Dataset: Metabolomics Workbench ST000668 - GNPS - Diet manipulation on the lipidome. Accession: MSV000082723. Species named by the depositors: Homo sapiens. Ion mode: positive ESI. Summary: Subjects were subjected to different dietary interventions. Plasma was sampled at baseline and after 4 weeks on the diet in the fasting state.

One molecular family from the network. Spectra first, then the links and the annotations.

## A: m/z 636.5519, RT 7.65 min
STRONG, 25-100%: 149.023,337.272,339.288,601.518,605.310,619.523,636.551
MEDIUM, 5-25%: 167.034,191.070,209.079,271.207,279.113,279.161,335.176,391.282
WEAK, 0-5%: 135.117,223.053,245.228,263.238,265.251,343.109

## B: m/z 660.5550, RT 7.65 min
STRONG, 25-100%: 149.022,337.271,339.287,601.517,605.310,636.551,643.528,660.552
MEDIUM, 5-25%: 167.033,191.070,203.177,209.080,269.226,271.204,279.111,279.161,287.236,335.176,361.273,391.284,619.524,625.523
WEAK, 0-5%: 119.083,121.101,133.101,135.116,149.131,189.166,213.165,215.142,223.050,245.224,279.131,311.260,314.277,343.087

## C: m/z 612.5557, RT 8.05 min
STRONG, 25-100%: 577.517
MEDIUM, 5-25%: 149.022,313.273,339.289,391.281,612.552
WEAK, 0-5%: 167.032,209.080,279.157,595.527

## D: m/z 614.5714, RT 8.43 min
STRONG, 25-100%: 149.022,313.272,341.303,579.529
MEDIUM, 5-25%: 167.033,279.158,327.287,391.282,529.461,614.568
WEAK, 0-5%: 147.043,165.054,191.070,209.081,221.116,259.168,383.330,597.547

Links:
B = A +C2 (24.003)
A = C +C2 (23.996)
D = C +H2 (2.016)

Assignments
A: Head-group and chain ions give diacylglycerol: DG 18:1_18:2, C39H70O5, [M+NH4]+. Chain lengths come from the fragments; sn-positions and double-bond positions are open.
B: Main product ions: 643.528 C41H71O5+, 601.517 C39H69O4+, 391.284 C24H39O4+, 339.287 C21H39O3+, 337.271 C21H37O3+, 149.022 C8H5O3+. Composition C41H74NO5+; not identified further. Class: Glycerolipids.
C: Composition C37H74NO5+; not identified further. Class: Glycerolipids.
D: Assigned ions: 341.303 C21H41O3+, 313.272 C19H37O3+. Head-group and chain ions give diacylglycerol: DG 16:0_18:0, C37H72O5, [M+NH4]+.
